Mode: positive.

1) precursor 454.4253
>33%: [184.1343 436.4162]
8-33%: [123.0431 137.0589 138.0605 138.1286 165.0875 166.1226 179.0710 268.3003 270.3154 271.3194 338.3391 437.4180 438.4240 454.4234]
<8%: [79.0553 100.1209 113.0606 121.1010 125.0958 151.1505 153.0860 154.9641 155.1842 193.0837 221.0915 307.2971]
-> The ion is C28H56NO3+. (p = 0.95). Retention 7.9 min.

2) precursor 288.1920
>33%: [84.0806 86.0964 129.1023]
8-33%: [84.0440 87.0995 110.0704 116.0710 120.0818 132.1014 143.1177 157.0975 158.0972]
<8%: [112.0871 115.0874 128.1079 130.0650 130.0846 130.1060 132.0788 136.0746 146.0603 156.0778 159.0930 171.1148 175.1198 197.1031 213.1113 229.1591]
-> Fragment formulas: 129.1023 C6H13N2O+, 86.0964 C5H12N+, 84.0806 C5H10N+. Likely formula C13H25N3O4 ([M+H]+, ion C13H26N3O4+). (p = 0.97). Retention 2.4 min.
Candidates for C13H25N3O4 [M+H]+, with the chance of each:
  Gly-Val-Ile, CCC(C)C(NC(=O)C(NC(=O)CN)C(C)C)C(=O)O: 0.06
  Gly-Val-Leu, CC(C)CC(NC(=O)C(NC(=O)CN)C(C)C)C(=O)O: 0.04
  none of these: 0.90

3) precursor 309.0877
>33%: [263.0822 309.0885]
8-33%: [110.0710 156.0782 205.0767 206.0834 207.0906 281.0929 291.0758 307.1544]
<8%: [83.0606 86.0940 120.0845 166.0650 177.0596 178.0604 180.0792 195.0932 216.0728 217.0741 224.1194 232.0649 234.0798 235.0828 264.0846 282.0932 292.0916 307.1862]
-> Fragments: 291.0758 C17H11N2O3+, 281.0929 C16H13N2O3+, 263.0822 C16H11N2O2+, 205.0767 C14H9N2+, 195.0932 C13H11N2+, 166.0650 C12H8N+. Likely formula C17H12N2O4 ([M+H]+, ion C17H13N2O4+). (p = 0.94). Retention 3.0 min.
Candidates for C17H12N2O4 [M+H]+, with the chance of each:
  Flazin, O=C(O)c1cc2c([nH]c3ccccc32)c(-c2ccc(CO)o2)n1: 0.52
  O=C1c2ncccc2-c2[nH]c(=O)c3cc(CO)c(CO)cc3c21: 0.03
  none of these: 0.45

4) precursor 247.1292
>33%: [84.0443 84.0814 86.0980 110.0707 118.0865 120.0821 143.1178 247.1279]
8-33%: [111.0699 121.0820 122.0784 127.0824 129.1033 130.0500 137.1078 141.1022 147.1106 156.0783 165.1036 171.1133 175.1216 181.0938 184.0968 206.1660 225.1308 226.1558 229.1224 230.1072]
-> Peaks explained: 118.0865 C5H12NO2+, 84.0814 C5H10N+, 84.0443 C4H6NO+. The ion is C10H19N2O5+. Likely class: Carboxylic acids and derivatives. (p = 0.96). Retention 0.7 min.
Candidates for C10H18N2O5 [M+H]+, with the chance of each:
  2-amino-5-[[(1S)-1-carboxybutyl]amino]-5-oxopentanoic acid, CCCC(NC(=O)CCC(N)C(=O)O)C(=O)O: 0.29
  gamma-glutamylvaline, CC(C)C(NC(=O)CCC(N)C(=O)O)C(=O)O: 0.21
  none of these: 0.50

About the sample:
Species: Eggerthella lenta
Mass spectrometer: maXis
Preparation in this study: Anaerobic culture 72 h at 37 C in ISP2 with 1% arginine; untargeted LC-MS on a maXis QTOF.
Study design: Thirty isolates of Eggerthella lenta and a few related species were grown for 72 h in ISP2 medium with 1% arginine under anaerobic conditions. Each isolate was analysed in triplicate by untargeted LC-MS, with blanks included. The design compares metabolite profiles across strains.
Sample metadata: strain: 28B; setting: anaerobic, 37 C; time: 72 h; medium: ISP2 with 1% arginine; method: maXis
Study: UCSF E lenta cultures of 30 isolates
Repository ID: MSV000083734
